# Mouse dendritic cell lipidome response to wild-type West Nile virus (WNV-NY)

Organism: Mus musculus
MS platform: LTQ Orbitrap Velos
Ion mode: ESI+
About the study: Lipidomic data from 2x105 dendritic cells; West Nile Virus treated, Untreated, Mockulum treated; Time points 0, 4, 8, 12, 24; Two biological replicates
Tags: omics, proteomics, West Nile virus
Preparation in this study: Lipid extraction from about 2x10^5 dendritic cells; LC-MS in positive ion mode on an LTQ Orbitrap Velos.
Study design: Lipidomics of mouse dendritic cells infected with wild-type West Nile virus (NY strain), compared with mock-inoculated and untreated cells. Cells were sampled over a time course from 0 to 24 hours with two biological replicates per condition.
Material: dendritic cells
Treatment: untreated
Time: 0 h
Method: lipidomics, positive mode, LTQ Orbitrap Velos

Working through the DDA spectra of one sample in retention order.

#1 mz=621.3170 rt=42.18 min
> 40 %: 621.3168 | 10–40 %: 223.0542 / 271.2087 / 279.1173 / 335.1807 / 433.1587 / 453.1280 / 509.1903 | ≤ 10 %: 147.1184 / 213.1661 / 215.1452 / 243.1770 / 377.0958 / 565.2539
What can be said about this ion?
C33H51O7P2+; most likely C33H50O7P2 as [M+H]+. No structure assigned. Class: Benzene and substituted derivatives. Estimated probability 0.96.
Fragment ions: m/z 147.1184 C11H15+; m/z 213.1661 C16H21+; m/z 215.1452 C15H19O+; m/z 243.1770 C17H23O+; m/z 271.2087 C19H27O+; m/z 377.0958 C15H23O7P2+; m/z 433.1587 C19H31O7P2+; m/z 453.1280 C21H27O7P2+; m/z 509.1903 C25H35O7P2+; m/z 565.2539 C29H43O7P2+ (loss of C4H8); m/z 621.3168 precursor
Ranked candidates for C33H50O7P2 [M+H]+: CC(C)(C)c1ccc(OP2OCC3(CO2)COP(=O)(Oc2ccc(C(C)(C)C)cc2C(C)(C)C)OC3)c(C(C)(C)C)c1 0.30; CC(C)(C)c1ccc(OP2(=O)OCC3(CO2)COP(=O)(c2ccc(C(C)(C)C)cc2C(C)(C)C)OC3)c(C(C)(C)C)c1 (in silico) 0.04; something else 0.66

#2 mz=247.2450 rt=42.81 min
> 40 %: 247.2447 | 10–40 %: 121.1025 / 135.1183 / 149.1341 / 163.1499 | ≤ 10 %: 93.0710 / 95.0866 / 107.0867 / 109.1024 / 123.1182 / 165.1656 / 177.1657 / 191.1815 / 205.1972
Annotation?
Ion formula C18H31+; adduct and structure open. Estimated probability 1.00.
Fragment ions: m/z 93.0710 C7H9+; m/z 95.0866 C7H11+; m/z 107.0867 C8H11+; m/z 109.1024 C8H13+; m/z 121.1025 C9H13+; m/z 123.1182 C9H15+; m/z 135.1183 C10H15+; m/z 149.1341 C11H17+ (loss of C7H14); m/z 163.1499 C12H19+ (loss of C6H12); m/z 165.1656 C12H21+ (loss of C6H10); m/z 177.1657 C13H21+ (loss of C5H10); m/z 191.1815 C14H23+ (loss of C4H8); m/z 205.1972 C15H25+ (loss of C3H6); m/z 247.2447 precursor

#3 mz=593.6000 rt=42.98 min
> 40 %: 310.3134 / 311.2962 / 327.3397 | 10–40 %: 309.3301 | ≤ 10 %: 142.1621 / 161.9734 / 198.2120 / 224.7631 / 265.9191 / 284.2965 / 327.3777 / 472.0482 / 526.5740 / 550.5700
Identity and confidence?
Ion formula C38H77N2O2+; adduct and structure open. Estimated probability 0.99.
Fragment ions: m/z 142.1621 C9H20N+; m/z 284.2965 C18H38NO+; m/z 309.3301 C20H41N2+; m/z 310.3134 C20H40NO+; m/z 311.2962 C20H39O2+; m/z 327.3397 C20H43N2O+; m/z 327.3777 C21H47N2+
Ranked candidates for C38H76N2O2 [M+H]+: CCCCCCCCCCCCCCCCCC(=O)NCCNC(=O)CCCCCCCCCCCCCCCCC 0.39; CC(C)CCCCCCCCCCCCCCC(=O)NCCNC(=O)CCCCCCCCCCCCCCC(C)C 0.16; something else 0.45

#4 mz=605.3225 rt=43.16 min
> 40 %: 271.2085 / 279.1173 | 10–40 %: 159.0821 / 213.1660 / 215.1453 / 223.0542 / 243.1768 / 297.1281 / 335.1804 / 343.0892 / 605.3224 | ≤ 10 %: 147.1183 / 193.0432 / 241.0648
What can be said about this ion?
[M+H]+ of C33H50O6P2: Bis (2,4-di-tert-butylphenyl) pentaerythritol diphosphite, CC(C)(C)c1ccc(OP2OCC3(CO2)COP(Oc2ccc(C(C)(C)C)cc2C(C)(C)C)OC3)c(C(C)(C)C)c1, or an isomer much like it. Class: Benzene and substituted derivatives. Estimated probability 0.90.
Fragment ions: m/z 147.1183 C11H15+; m/z 159.0821 C11H11O+; m/z 213.1660 C16H21+; m/z 215.1453 C15H19O+; m/z 243.1768 C17H23O+; m/z 271.2085 C19H27O+; m/z 343.0892 C15H21O5P2+; m/z 605.3224 precursor
Ranked candidates for C33H50O6P2 [M+H]+: Bis (2,4-di-tert-butylphenyl) pentaerythritol diphosphite, CC(C)(C)c1ccc(OP2OCC3(CO2)COP(Oc2ccc(C(C)(C)C)cc2C(C)(C)C)OC3)c(C(C)(C)C)c1 0.41; something else 0.59

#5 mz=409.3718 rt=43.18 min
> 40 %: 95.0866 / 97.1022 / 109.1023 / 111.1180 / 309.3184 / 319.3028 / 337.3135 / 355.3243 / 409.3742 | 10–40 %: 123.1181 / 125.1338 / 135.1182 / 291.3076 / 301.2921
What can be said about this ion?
Ion formula C26H49O3+; adduct and structure open. Estimated probability 0.93.
Fragment ions: m/z 95.0866 C7H11+; m/z 97.1022 C7H13+; m/z 109.1023 C8H13+; m/z 111.1180 C8H15+; m/z 123.1181 C9H15+; m/z 125.1338 C9H17+; m/z 135.1182 C10H15+; m/z 291.3076 C21H39+; m/z 309.3184 C21H41O+; m/z 319.3028 C22H39O+ (loss of C4H10O2); m/z 337.3135 C22H41O2+ (loss of C4H8O); m/z 355.3243 C22H43O3+ (loss of C4H6); m/z 409.3742 precursor

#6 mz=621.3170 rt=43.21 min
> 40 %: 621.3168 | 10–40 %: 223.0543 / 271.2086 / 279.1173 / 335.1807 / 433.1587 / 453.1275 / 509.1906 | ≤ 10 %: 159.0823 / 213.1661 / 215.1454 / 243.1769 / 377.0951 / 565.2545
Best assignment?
C33H51O7P2+; most likely C33H50O7P2 as [M+H]+. No structure assigned. Class: Benzene and substituted derivatives. Estimated probability 0.96.
Fragment ions: m/z 159.0823 C11H11O+; m/z 213.1661 C16H21+; m/z 215.1454 C15H19O+; m/z 243.1769 C17H23O+; m/z 271.2086 C19H27O+; m/z 377.0951 C15H23O7P2+; m/z 433.1587 C19H31O7P2+; m/z 453.1275 C21H27O7P2+; m/z 509.1906 C25H35O7P2+; m/z 565.2545 C29H43O7P2+ (loss of C4H8); m/z 621.3168 precursor
Ranked candidates for C33H50O7P2 [M+H]+: CC(C)(C)c1ccc(OP2OCC3(CO2)COP(=O)(Oc2ccc(C(C)(C)C)cc2C(C)(C)C)OC3)c(C(C)(C)C)c1 0.30; CC(C)(C)c1ccc(OP2(=O)OCC3(CO2)COP(=O)(c2ccc(C(C)(C)C)cc2C(C)(C)C)OC3)c(C(C)(C)C)c1 (in silico) 0.04; something else 0.66

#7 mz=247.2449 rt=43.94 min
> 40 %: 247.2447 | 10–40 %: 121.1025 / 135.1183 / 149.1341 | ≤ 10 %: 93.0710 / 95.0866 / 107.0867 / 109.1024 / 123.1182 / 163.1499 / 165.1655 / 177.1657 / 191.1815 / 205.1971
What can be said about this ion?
Ion formula C18H31+; adduct and structure open. Estimated probability 1.00.
Fragment ions: m/z 93.0710 C7H9+; m/z 95.0866 C7H11+; m/z 107.0867 C8H11+; m/z 109.1024 C8H13+; m/z 121.1025 C9H13+; m/z 123.1182 C9H15+; m/z 135.1183 C10H15+; m/z 149.1341 C11H17+ (loss of C7H14); m/z 163.1499 C12H19+ (loss of C6H12); m/z 165.1655 C12H21+ (loss of C6H10); m/z 177.1657 C13H21+ (loss of C5H10); m/z 191.1815 C14H23+ (loss of C4H8); m/z 205.1971 C15H25+ (loss of C3H6); m/z 247.2447 precursor

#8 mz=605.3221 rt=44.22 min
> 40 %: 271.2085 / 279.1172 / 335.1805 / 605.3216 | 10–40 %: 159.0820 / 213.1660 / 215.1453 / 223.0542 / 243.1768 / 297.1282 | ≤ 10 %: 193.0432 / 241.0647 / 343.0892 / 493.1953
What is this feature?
[M+H]+ of C33H50O6P2: Bis (2,4-di-tert-butylphenyl) pentaerythritol diphosphite, CC(C)(C)c1ccc(OP2OCC3(CO2)COP(Oc2ccc(C(C)(C)C)cc2C(C)(C)C)OC3)c(C(C)(C)C)c1, or an isomer much like it. Class: Benzene and substituted derivatives. Estimated probability 0.91.
Fragment ions: m/z 159.0820 C11H11O+; m/z 213.1660 C16H21+; m/z 215.1453 C15H19O+; m/z 243.1768 C17H23O+; m/z 271.2085 C19H27O+; m/z 343.0892 C15H21O5P2+; m/z 493.1953 C25H35O6P2+; m/z 605.3216 precursor
Ranked candidates for C33H50O6P2 [M+H]+: Bis (2,4-di-tert-butylphenyl) pentaerythritol diphosphite, CC(C)(C)c1ccc(OP2OCC3(CO2)COP(Oc2ccc(C(C)(C)C)cc2C(C)(C)C)OC3)c(C(C)(C)C)c1 0.41; something else 0.59

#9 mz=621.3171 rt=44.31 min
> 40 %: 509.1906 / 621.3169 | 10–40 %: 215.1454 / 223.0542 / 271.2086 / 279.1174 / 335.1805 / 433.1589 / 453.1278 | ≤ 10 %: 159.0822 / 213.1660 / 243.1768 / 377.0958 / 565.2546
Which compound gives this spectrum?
C33H51O7P2+; most likely C33H50O7P2 as [M+H]+. No structure assigned. Class: Benzene and substituted derivatives. Estimated probability 0.96.
Fragment ions: m/z 159.0822 C11H11O+; m/z 213.1660 C16H21+; m/z 215.1454 C15H19O+; m/z 243.1768 C17H23O+; m/z 271.2086 C19H27O+; m/z 377.0958 C15H23O7P2+; m/z 433.1589 C19H31O7P2+; m/z 453.1278 C21H27O7P2+; m/z 509.1906 C25H35O7P2+; m/z 565.2546 C29H43O7P2+ (loss of C4H8); m/z 621.3169 precursor
Ranked candidates for C33H50O7P2 [M+H]+: CC(C)(C)c1ccc(OP2OCC3(CO2)COP(=O)(Oc2ccc(C(C)(C)C)cc2C(C)(C)C)OC3)c(C(C)(C)C)c1 0.30; CC(C)(C)c1ccc(OP2(=O)OCC3(CO2)COP(=O)(c2ccc(C(C)(C)C)cc2C(C)(C)C)OC3)c(C(C)(C)C)c1 (in silico) 0.04; something else 0.66

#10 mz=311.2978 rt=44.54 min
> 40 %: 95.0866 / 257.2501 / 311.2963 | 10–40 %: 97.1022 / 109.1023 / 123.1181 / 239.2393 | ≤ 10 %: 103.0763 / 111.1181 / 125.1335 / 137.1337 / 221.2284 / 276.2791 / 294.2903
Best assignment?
Ion formula C20H39O2+; adduct and structure open. Estimated probability 0.98.
Fragment ions: m/z 95.0866 C7H11+; m/z 97.1022 C7H13+; m/z 103.0763 C5H11O2+; m/z 109.1023 C8H13+; m/z 111.1181 C8H15+; m/z 123.1181 C9H15+; m/z 125.1335 C9H17+; m/z 137.1337 C10H17+; m/z 221.2284 C16H29+ (loss of C4H10O2); m/z 239.2393 C16H31O+ (loss of C4H8O); m/z 257.2501 C16H33O2+ (loss of C4H6); m/z 311.2963 precursor

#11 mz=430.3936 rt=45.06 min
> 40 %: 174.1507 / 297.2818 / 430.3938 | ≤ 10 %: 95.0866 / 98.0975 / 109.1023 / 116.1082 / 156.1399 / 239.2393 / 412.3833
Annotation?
C25H52NO4+; most likely C25H51NO4 as [M+H]+. No structure assigned. Class: Fatty Acyls. Estimated probability 0.98.
Fragment ions: m/z 156.1399 C9H18NO+; m/z 174.1507 C9H20NO2+; m/z 297.2818 C19H37O2+; m/z 412.3833 C25H50NO3+ (loss of H2O); m/z 430.3938 precursor
Ranked candidates for C25H51NO4 [M+H]+: CCCCCCCCCCCCCCCC(=O)OC(C)CN(CC(C)O)CC(C)O (in silico) 0.17; something else 0.83

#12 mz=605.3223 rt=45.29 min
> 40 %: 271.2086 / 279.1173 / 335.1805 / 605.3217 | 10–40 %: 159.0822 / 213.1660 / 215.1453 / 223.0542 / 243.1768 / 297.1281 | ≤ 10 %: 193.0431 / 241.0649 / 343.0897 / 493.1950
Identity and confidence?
[M+H]+ of C33H50O6P2: Bis (2,4-di-tert-butylphenyl) pentaerythritol diphosphite, CC(C)(C)c1ccc(OP2OCC3(CO2)COP(Oc2ccc(C(C)(C)C)cc2C(C)(C)C)OC3)c(C(C)(C)C)c1, or an isomer much like it. Class: Benzene and substituted derivatives. Estimated probability 0.91.
Fragment ions: m/z 159.0822 C11H11O+; m/z 213.1660 C16H21+; m/z 215.1453 C15H19O+; m/z 243.1768 C17H23O+; m/z 271.2086 C19H27O+; m/z 343.0897 C15H21O5P2+; m/z 493.1950 C25H35O6P2+; m/z 605.3217 precursor
Ranked candidates for C33H50O6P2 [M+H]+: Bis (2,4-di-tert-butylphenyl) pentaerythritol diphosphite, CC(C)(C)c1ccc(OP2OCC3(CO2)COP(Oc2ccc(C(C)(C)C)cc2C(C)(C)C)OC3)c(C(C)(C)C)c1 0.41; something else 0.59

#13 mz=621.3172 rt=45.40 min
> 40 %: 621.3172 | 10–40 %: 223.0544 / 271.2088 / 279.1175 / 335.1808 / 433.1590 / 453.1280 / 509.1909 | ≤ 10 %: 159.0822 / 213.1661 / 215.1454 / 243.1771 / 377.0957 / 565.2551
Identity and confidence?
C33H51O7P2+; most likely C33H50O7P2 as [M+H]+. No structure assigned. Class: Benzene and substituted derivatives. Estimated probability 0.96.
Fragment ions: m/z 159.0822 C11H11O+; m/z 213.1661 C16H21+; m/z 215.1454 C15H19O+; m/z 243.1771 C17H23O+; m/z 271.2088 C19H27O+; m/z 377.0957 C15H23O7P2+; m/z 433.1590 C19H31O7P2+; m/z 453.1280 C21H27O7P2+; m/z 509.1909 C25H35O7P2+; m/z 565.2551 C29H43O7P2+ (loss of C4H8); m/z 621.3172 precursor
Ranked candidates for C33H50O7P2 [M+H]+: CC(C)(C)c1ccc(OP2OCC3(CO2)COP(=O)(Oc2ccc(C(C)(C)C)cc2C(C)(C)C)OC3)c(C(C)(C)C)c1 0.30; CC(C)(C)c1ccc(OP2(=O)OCC3(CO2)COP(=O)(c2ccc(C(C)(C)C)cc2C(C)(C)C)OC3)c(C(C)(C)C)c1 (in silico) 0.04; something else 0.66

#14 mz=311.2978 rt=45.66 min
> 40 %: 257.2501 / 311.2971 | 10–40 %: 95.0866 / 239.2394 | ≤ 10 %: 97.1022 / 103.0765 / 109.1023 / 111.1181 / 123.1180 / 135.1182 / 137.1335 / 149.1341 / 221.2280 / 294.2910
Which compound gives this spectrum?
Ion formula C20H39O2+; adduct and structure open. Estimated probability 0.98.
Fragment ions: m/z 95.0866 C7H11+; m/z 97.1022 C7H13+; m/z 103.0765 C5H11O2+; m/z 109.1023 C8H13+; m/z 111.1181 C8H15+; m/z 123.1180 C9H15+; m/z 137.1335 C10H17+; m/z 239.2394 C16H31O+ (loss of C4H8O); m/z 257.2501 C16H33O2+ (loss of C4H6); m/z 311.2971 precursor

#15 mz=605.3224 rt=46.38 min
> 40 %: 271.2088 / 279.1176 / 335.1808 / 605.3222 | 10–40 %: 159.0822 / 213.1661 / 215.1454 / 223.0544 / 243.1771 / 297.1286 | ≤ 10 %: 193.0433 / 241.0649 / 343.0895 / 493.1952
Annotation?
[M+H]+ of C33H50O6P2: Bis (2,4-di-tert-butylphenyl) pentaerythritol diphosphite, CC(C)(C)c1ccc(OP2OCC3(CO2)COP(Oc2ccc(C(C)(C)C)cc2C(C)(C)C)OC3)c(C(C)(C)C)c1, or an isomer much like it. Class: Benzene and substituted derivatives. Estimated probability 0.91.
Fragment ions: m/z 159.0822 C11H11O+; m/z 213.1661 C16H21+; m/z 215.1454 C15H19O+; m/z 243.1771 C17H23O+; m/z 271.2088 C19H27O+; m/z 343.0895 C15H21O5P2+; m/z 493.1952 C25H35O6P2+; m/z 605.3222 precursor
Ranked candidates for C33H50O6P2 [M+H]+: Bis (2,4-di-tert-butylphenyl) pentaerythritol diphosphite, CC(C)(C)c1ccc(OP2OCC3(CO2)COP(Oc2ccc(C(C)(C)C)cc2C(C)(C)C)OC3)c(C(C)(C)C)c1 0.41; something else 0.59

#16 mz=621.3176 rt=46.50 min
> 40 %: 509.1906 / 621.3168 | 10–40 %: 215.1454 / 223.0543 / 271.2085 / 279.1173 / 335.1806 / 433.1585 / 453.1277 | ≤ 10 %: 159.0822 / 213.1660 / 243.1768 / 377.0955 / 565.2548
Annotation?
C33H51O7P2+; most likely C33H50O7P2 as [M+H]+. No structure assigned. Class: Benzene and substituted derivatives. Estimated probability 0.96.
Fragment ions: m/z 159.0822 C11H11O+; m/z 213.1660 C16H21+; m/z 215.1454 C15H19O+; m/z 243.1768 C17H23O+; m/z 271.2085 C19H27O+; m/z 377.0955 C15H23O7P2+; m/z 433.1585 C19H31O7P2+; m/z 453.1277 C21H27O7P2+; m/z 509.1906 C25H35O7P2+; m/z 565.2548 C29H43O7P2+ (loss of C4H8); m/z 621.3168 precursor
Ranked candidates for C33H50O7P2 [M+H]+: CC(C)(C)c1ccc(OP2OCC3(CO2)COP(=O)(Oc2ccc(C(C)(C)C)cc2C(C)(C)C)OC3)c(C(C)(C)C)c1 0.30; CC(C)(C)c1ccc(OP2(=O)OCC3(CO2)COP(=O)(c2ccc(C(C)(C)C)cc2C(C)(C)C)OC3)c(C(C)(C)C)c1 (in silico) 0.04; something else 0.66

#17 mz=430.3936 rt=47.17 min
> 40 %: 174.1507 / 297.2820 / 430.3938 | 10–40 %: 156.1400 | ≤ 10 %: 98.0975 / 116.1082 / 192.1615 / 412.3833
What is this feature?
C25H52NO4+; most likely C25H51NO4 as [M+H]+. No structure assigned. Class: Fatty Acyls. Estimated probability 0.98.
Fragment ions: m/z 156.1400 C9H18NO+; m/z 174.1507 C9H20NO2+; m/z 297.2820 C19H37O2+; m/z 412.3833 C25H50NO3+ (loss of H2O); m/z 430.3938 precursor
Ranked candidates for C25H51NO4 [M+H]+: CCCCCCCCCCCCCCCC(=O)OC(C)CN(CC(C)O)CC(C)O (in silico) 0.17; something else 0.83

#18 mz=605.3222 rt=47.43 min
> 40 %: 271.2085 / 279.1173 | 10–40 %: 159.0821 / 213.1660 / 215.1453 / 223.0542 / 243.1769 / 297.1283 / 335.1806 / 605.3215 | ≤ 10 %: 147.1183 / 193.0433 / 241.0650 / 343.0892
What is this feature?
[M+H]+ of C33H50O6P2: Bis (2,4-di-tert-butylphenyl) pentaerythritol diphosphite, CC(C)(C)c1ccc(OP2OCC3(CO2)COP(Oc2ccc(C(C)(C)C)cc2C(C)(C)C)OC3)c(C(C)(C)C)c1, or an isomer much like it. Class: Benzene and substituted derivatives. Estimated probability 0.91.
Fragment ions: m/z 147.1183 C11H15+; m/z 159.0821 C11H11O+; m/z 213.1660 C16H21+; m/z 215.1453 C15H19O+; m/z 243.1769 C17H23O+; m/z 271.2085 C19H27O+; m/z 343.0892 C15H21O5P2+; m/z 605.3215 precursor
Ranked candidates for C33H50O6P2 [M+H]+: Bis (2,4-di-tert-butylphenyl) pentaerythritol diphosphite, CC(C)(C)c1ccc(OP2OCC3(CO2)COP(Oc2ccc(C(C)(C)C)cc2C(C)(C)C)OC3)c(C(C)(C)C)c1 0.41; something else 0.59

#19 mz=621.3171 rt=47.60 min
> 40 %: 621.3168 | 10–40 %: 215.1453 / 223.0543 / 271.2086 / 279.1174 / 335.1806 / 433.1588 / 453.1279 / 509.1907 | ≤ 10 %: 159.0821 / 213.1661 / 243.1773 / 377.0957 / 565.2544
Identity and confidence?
C33H51O7P2+; most likely C33H50O7P2 as [M+H]+. No structure assigned. Class: Benzene and substituted derivatives. Estimated probability 0.96.
Fragment ions: m/z 159.0821 C11H11O+; m/z 213.1661 C16H21+; m/z 215.1453 C15H19O+; m/z 243.1773 C17H23O+; m/z 271.2086 C19H27O+; m/z 377.0957 C15H23O7P2+; m/z 433.1588 C19H31O7P2+; m/z 453.1279 C21H27O7P2+; m/z 509.1907 C25H35O7P2+; m/z 565.2544 C29H43O7P2+ (loss of C4H8); m/z 621.3168 precursor
Ranked candidates for C33H50O7P2 [M+H]+: CC(C)(C)c1ccc(OP2OCC3(CO2)COP(=O)(Oc2ccc(C(C)(C)C)cc2C(C)(C)C)OC3)c(C(C)(C)C)c1 0.30; CC(C)(C)c1ccc(OP2(=O)OCC3(CO2)COP(=O)(c2ccc(C(C)(C)C)cc2C(C)(C)C)OC3)c(C(C)(C)C)c1 (in silico) 0.04; something else 0.66

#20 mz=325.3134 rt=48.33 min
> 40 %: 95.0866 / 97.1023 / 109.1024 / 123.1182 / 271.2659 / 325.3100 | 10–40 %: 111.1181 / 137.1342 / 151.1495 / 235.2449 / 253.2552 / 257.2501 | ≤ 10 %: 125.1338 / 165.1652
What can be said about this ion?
Ion formula C21H41O2+; adduct and structure open. Estimated probability 0.94.
Fragment ions: m/z 95.0866 C7H11+; m/z 97.1023 C7H13+; m/z 109.1024 C8H13+; m/z 111.1181 C8H15+; m/z 123.1182 C9H15+; m/z 125.1338 C9H17+; m/z 137.1342 C10H17+; m/z 151.1495 C11H19+; m/z 165.1652 C12H21+; m/z 235.2449 C17H31+ (loss of C4H10O2); m/z 253.2552 C17H33O+ (loss of C4H8O); m/z 257.2501 C16H33O2+ (loss of C5H8); m/z 271.2659 C17H35O2+ (loss of C4H6); m/z 325.3100 precursor
Ranked candidates: cyclobutyl heptadecanoate, CCCCCCCCCCCCCCCCC(=O)OC1CCC1 as [M+H]+ 0.18; CCCCCCCCCCCCCCCCC(=O)OC(C)C(C)O as [M+H-H2O]+ 0.03; something else 0.79

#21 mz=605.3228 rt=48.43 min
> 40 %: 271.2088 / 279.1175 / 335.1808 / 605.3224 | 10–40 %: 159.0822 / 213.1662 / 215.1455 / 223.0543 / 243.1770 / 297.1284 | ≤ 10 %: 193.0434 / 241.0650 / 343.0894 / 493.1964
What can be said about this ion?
[M+H]+ of C33H50O6P2: Bis (2,4-di-tert-butylphenyl) pentaerythritol diphosphite, CC(C)(C)c1ccc(OP2OCC3(CO2)COP(Oc2ccc(C(C)(C)C)cc2C(C)(C)C)OC3)c(C(C)(C)C)c1, or an isomer much like it. Class: Benzene and substituted derivatives. Estimated probability 0.91.
Fragment ions: m/z 159.0822 C11H11O+; m/z 213.1662 C16H21+; m/z 215.1455 C15H19O+; m/z 243.1770 C17H23O+; m/z 271.2088 C19H27O+; m/z 343.0894 C15H21O5P2+; m/z 493.1964 C25H35O6P2+; m/z 605.3224 precursor
Ranked candidates for C33H50O6P2 [M+H]+: Bis (2,4-di-tert-butylphenyl) pentaerythritol diphosphite, CC(C)(C)c1ccc(OP2OCC3(CO2)COP(Oc2ccc(C(C)(C)C)cc2C(C)(C)C)OC3)c(C(C)(C)C)c1 0.41; something else 0.59

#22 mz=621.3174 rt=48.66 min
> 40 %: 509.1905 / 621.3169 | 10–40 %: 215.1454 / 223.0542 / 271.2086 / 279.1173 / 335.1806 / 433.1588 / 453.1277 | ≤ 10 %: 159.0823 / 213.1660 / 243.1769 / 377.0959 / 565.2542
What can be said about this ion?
C33H51O7P2+; most likely C33H50O7P2 as [M+H]+. No structure assigned. Class: Benzene and substituted derivatives. Estimated probability 0.96.
Fragment ions: m/z 159.0823 C11H11O+; m/z 213.1660 C16H21+; m/z 215.1454 C15H19O+; m/z 243.1769 C17H23O+; m/z 271.2086 C19H27O+; m/z 377.0959 C15H23O7P2+; m/z 433.1588 C19H31O7P2+; m/z 453.1277 C21H27O7P2+; m/z 509.1905 C25H35O7P2+; m/z 565.2542 C29H43O7P2+ (loss of C4H8); m/z 621.3169 precursor
Ranked candidates for C33H50O7P2 [M+H]+: CC(C)(C)c1ccc(OP2OCC3(CO2)COP(=O)(Oc2ccc(C(C)(C)C)cc2C(C)(C)C)OC3)c(C(C)(C)C)c1 0.30; CC(C)(C)c1ccc(OP2(=O)OCC3(CO2)COP(=O)(c2ccc(C(C)(C)C)cc2C(C)(C)C)OC3)c(C(C)(C)C)c1 (in silico) 0.04; something else 0.66

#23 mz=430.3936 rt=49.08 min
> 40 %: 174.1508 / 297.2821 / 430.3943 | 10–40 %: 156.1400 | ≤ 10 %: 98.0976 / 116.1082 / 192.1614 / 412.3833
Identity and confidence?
C25H52NO4+; most likely C25H51NO4 as [M+H]+. No structure assigned. Class: Fatty Acyls. Estimated probability 0.98.
Fragment ions: m/z 156.1400 C9H18NO+; m/z 174.1508 C9H20NO2+; m/z 297.2821 C19H37O2+; m/z 412.3833 C25H50NO3+ (loss of H2O); m/z 430.3943 precursor
Ranked candidates for C25H51NO4 [M+H]+: CCCCCCCCCCCCCCCC(=O)OC(C)CN(CC(C)O)CC(C)O (in silico) 0.17; something else 0.83

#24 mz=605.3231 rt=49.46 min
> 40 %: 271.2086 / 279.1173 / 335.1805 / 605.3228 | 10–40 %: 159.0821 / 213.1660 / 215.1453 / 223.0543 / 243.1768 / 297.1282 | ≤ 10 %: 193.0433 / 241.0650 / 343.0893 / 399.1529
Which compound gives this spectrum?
[M+H]+ of C33H50O6P2: Bis (2,4-di-tert-butylphenyl) pentaerythritol diphosphite, CC(C)(C)c1ccc(OP2OCC3(CO2)COP(Oc2ccc(C(C)(C)C)cc2C(C)(C)C)OC3)c(C(C)(C)C)c1, or an isomer much like it. Class: Benzene and substituted derivatives. Estimated probability 0.91.
Fragment ions: m/z 159.0821 C11H11O+; m/z 213.1660 C16H21+; m/z 215.1453 C15H19O+; m/z 243.1768 C17H23O+; m/z 271.2086 C19H27O+; m/z 343.0893 C15H21O5P2+; m/z 399.1529 C19H29O5P2+; m/z 605.3228 precursor
Ranked candidates for C33H50O6P2 [M+H]+: Bis (2,4-di-tert-butylphenyl) pentaerythritol diphosphite, CC(C)(C)c1ccc(OP2OCC3(CO2)COP(Oc2ccc(C(C)(C)C)cc2C(C)(C)C)OC3)c(C(C)(C)C)c1 0.41; something else 0.59

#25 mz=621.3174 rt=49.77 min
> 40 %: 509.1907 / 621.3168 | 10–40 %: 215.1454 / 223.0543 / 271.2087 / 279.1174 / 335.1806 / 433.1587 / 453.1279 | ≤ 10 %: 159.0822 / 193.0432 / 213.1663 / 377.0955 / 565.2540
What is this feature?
C33H51O7P2+; most likely C33H50O7P2 as [M+H]+. No structure assigned. Class: Benzene and substituted derivatives. Estimated probability 0.96.
Fragment ions: m/z 159.0822 C11H11O+; m/z 213.1663 C16H21+; m/z 215.1454 C15H19O+; m/z 271.2087 C19H27O+; m/z 377.0955 C15H23O7P2+; m/z 433.1587 C19H31O7P2+; m/z 453.1279 C21H27O7P2+; m/z 509.1907 C25H35O7P2+; m/z 565.2540 C29H43O7P2+ (loss of C4H8); m/z 621.3168 precursor
Ranked candidates for C33H50O7P2 [M+H]+: CC(C)(C)c1ccc(OP2OCC3(CO2)COP(=O)(Oc2ccc(C(C)(C)C)cc2C(C)(C)C)OC3)c(C(C)(C)C)c1 0.30; CC(C)(C)c1ccc(OP2(=O)OCC3(CO2)COP(=O)(c2ccc(C(C)(C)C)cc2C(C)(C)C)OC3)c(C(C)(C)C)c1 (in silico) 0.04; something else 0.66

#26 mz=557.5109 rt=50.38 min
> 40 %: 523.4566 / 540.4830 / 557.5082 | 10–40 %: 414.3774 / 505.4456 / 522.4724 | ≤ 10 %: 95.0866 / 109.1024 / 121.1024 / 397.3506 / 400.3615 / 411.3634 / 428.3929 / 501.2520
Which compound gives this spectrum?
C36H65N2O2+; most likely C36H64N2O2 as [M+H]+. No structure assigned. Estimated probability 0.91.
Fragment ions: m/z 397.3506 C28H45O+; m/z 414.3774 C28H48NO+; m/z 428.3929 C29H50NO+; m/z 522.4724 C36H60NO+ (loss of H2O + NH3); m/z 540.4830 C36H62NO2+ (loss of NH3); m/z 557.5082 precursor

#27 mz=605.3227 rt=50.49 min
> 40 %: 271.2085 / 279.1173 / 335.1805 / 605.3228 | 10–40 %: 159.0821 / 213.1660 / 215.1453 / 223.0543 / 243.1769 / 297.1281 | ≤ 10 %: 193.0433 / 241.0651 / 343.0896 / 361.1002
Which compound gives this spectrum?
[M+H]+ of C33H50O6P2: Bis (2,4-di-tert-butylphenyl) pentaerythritol diphosphite, CC(C)(C)c1ccc(OP2OCC3(CO2)COP(Oc2ccc(C(C)(C)C)cc2C(C)(C)C)OC3)c(C(C)(C)C)c1, or an isomer much like it. Class: Benzene and substituted derivatives. Estimated probability 0.91.
Fragment ions: m/z 159.0821 C11H11O+; m/z 213.1660 C16H21+; m/z 215.1453 C15H19O+; m/z 243.1769 C17H23O+; m/z 271.2085 C19H27O+; m/z 343.0896 C15H21O5P2+; m/z 361.1002 C15H23O6P2+; m/z 605.3228 precursor
Ranked candidates for C33H50O6P2 [M+H]+: Bis (2,4-di-tert-butylphenyl) pentaerythritol diphosphite, CC(C)(C)c1ccc(OP2OCC3(CO2)COP(Oc2ccc(C(C)(C)C)cc2C(C)(C)C)OC3)c(C(C)(C)C)c1 0.41; something else 0.59

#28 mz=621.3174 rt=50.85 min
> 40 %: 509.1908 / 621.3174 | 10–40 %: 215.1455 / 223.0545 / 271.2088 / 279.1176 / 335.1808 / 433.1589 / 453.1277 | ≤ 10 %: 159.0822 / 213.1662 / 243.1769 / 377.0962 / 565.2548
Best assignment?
C33H51O7P2+; most likely C33H50O7P2 as [M+H]+. No structure assigned. Class: Benzene and substituted derivatives. Estimated probability 0.96.
Fragment ions: m/z 159.0822 C11H11O+; m/z 213.1662 C16H21+; m/z 215.1455 C15H19O+; m/z 243.1769 C17H23O+; m/z 271.2088 C19H27O+; m/z 377.0962 C15H23O7P2+; m/z 433.1589 C19H31O7P2+; m/z 453.1277 C21H27O7P2+; m/z 509.1908 C25H35O7P2+; m/z 565.2548 C29H43O7P2+ (loss of C4H8); m/z 621.3174 precursor
Ranked candidates for C33H50O7P2 [M+H]+: CC(C)(C)c1ccc(OP2OCC3(CO2)COP(=O)(Oc2ccc(C(C)(C)C)cc2C(C)(C)C)OC3)c(C(C)(C)C)c1 0.30; CC(C)(C)c1ccc(OP2(=O)OCC3(CO2)COP(=O)(c2ccc(C(C)(C)C)cc2C(C)(C)C)OC3)c(C(C)(C)C)c1 (in silico) 0.04; something else 0.66

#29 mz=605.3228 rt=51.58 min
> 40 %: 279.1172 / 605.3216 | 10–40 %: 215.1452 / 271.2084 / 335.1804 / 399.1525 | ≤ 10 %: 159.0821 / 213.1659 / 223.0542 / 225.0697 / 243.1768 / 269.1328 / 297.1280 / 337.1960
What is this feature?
[M+H]+ of C33H50O6P2: Bis (2,4-di-tert-butylphenyl) pentaerythritol diphosphite, CC(C)(C)c1ccc(OP2OCC3(CO2)COP(Oc2ccc(C(C)(C)C)cc2C(C)(C)C)OC3)c(C(C)(C)C)c1, or an isomer much like it. Class: Benzene and substituted derivatives. Estimated probability 0.90.
Fragment ions: m/z 159.0821 C11H11O+; m/z 213.1659 C16H21+; m/z 215.1452 C15H19O+; m/z 243.1768 C17H23O+; m/z 271.2084 C19H27O+; m/z 337.1960 C19H30O3P+; m/z 399.1525 C19H29O5P2+; m/z 605.3216 precursor
Ranked candidates for C33H50O6P2 [M+H]+: Bis (2,4-di-tert-butylphenyl) pentaerythritol diphosphite, CC(C)(C)c1ccc(OP2OCC3(CO2)COP(Oc2ccc(C(C)(C)C)cc2C(C)(C)C)OC3)c(C(C)(C)C)c1 0.41; something else 0.59

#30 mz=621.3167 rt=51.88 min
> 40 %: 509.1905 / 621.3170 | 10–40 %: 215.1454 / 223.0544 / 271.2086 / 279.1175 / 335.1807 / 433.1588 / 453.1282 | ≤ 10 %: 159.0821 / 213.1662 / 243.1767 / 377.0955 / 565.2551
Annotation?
C33H51O7P2+; most likely C33H50O7P2 as [M+H]+. No structure assigned. Class: Benzene and substituted derivatives. Estimated probability 0.96.
Fragment ions: m/z 159.0821 C11H11O+; m/z 213.1662 C16H21+; m/z 215.1454 C15H19O+; m/z 243.1767 C17H23O+; m/z 271.2086 C19H27O+; m/z 377.0955 C15H23O7P2+; m/z 433.1588 C19H31O7P2+; m/z 453.1282 C21H27O7P2+; m/z 509.1905 C25H35O7P2+; m/z 565.2551 C29H43O7P2+ (loss of C4H8); m/z 621.3170 precursor
Ranked candidates for C33H50O7P2 [M+H]+: CC(C)(C)c1ccc(OP2OCC3(CO2)COP(=O)(Oc2ccc(C(C)(C)C)cc2C(C)(C)C)OC3)c(C(C)(C)C)c1 0.30; CC(C)(C)c1ccc(OP2(=O)OCC3(CO2)COP(=O)(c2ccc(C(C)(C)C)cc2C(C)(C)C)OC3)c(C(C)(C)C)c1 (in silico) 0.04; something else 0.66

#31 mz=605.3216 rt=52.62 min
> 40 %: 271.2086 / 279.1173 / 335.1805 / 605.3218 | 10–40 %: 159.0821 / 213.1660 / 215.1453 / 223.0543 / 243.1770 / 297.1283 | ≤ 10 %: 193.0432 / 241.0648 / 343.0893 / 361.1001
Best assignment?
[M+H]+ of C33H50O6P2: Bis (2,4-di-tert-butylphenyl) pentaerythritol diphosphite, CC(C)(C)c1ccc(OP2OCC3(CO2)COP(Oc2ccc(C(C)(C)C)cc2C(C)(C)C)OC3)c(C(C)(C)C)c1, or an isomer much like it. Class: Benzene and substituted derivatives. Estimated probability 0.91.
Fragment ions: m/z 159.0821 C11H11O+; m/z 213.1660 C16H21+; m/z 215.1453 C15H19O+; m/z 243.1770 C17H23O+; m/z 271.2086 C19H27O+; m/z 343.0893 C15H21O5P2+; m/z 361.1001 C15H23O6P2+; m/z 605.3218 precursor
Ranked candidates for C33H50O6P2 [M+H]+: Bis (2,4-di-tert-butylphenyl) pentaerythritol diphosphite, CC(C)(C)c1ccc(OP2OCC3(CO2)COP(Oc2ccc(C(C)(C)C)cc2C(C)(C)C)OC3)c(C(C)(C)C)c1 0.41; something else 0.59

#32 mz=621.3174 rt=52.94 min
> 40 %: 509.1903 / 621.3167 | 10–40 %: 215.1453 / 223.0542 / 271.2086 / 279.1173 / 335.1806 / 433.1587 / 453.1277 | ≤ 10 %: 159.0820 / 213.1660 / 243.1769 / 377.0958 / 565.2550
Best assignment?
C33H51O7P2+; most likely C33H50O7P2 as [M+H]+. No structure assigned. Class: Benzene and substituted derivatives. Estimated probability 0.96.
Fragment ions: m/z 159.0820 C11H11O+; m/z 213.1660 C16H21+; m/z 215.1453 C15H19O+; m/z 243.1769 C17H23O+; m/z 271.2086 C19H27O+; m/z 377.0958 C15H23O7P2+; m/z 433.1587 C19H31O7P2+; m/z 453.1277 C21H27O7P2+; m/z 509.1903 C25H35O7P2+; m/z 565.2550 C29H43O7P2+ (loss of C4H8); m/z 621.3167 precursor
Ranked candidates for C33H50O7P2 [M+H]+: CC(C)(C)c1ccc(OP2OCC3(CO2)COP(=O)(Oc2ccc(C(C)(C)C)cc2C(C)(C)C)OC3)c(C(C)(C)C)c1 0.30; CC(C)(C)c1ccc(OP2(=O)OCC3(CO2)COP(=O)(c2ccc(C(C)(C)C)cc2C(C)(C)C)OC3)c(C(C)(C)C)c1 (in silico) 0.04; something else 0.66

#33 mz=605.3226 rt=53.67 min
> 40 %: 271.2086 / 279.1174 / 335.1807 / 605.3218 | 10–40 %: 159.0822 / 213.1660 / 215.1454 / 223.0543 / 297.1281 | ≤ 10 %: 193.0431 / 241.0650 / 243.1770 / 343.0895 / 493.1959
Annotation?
[M+H]+ of C33H50O6P2: Bis (2,4-di-tert-butylphenyl) pentaerythritol diphosphite, CC(C)(C)c1ccc(OP2OCC3(CO2)COP(Oc2ccc(C(C)(C)C)cc2C(C)(C)C)OC3)c(C(C)(C)C)c1, or an isomer much like it. Class: Benzene and substituted derivatives. Estimated probability 0.92.
Fragment ions: m/z 159.0822 C11H11O+; m/z 213.1660 C16H21+; m/z 215.1454 C15H19O+; m/z 243.1770 C17H23O+; m/z 271.2086 C19H27O+; m/z 343.0895 C15H21O5P2+; m/z 493.1959 C25H35O6P2+; m/z 605.3218 precursor
Ranked candidates for C33H50O6P2 [M+H]+: Bis (2,4-di-tert-butylphenyl) pentaerythritol diphosphite, CC(C)(C)c1ccc(OP2OCC3(CO2)COP(Oc2ccc(C(C)(C)C)cc2C(C)(C)C)OC3)c(C(C)(C)C)c1 0.41; something else 0.59
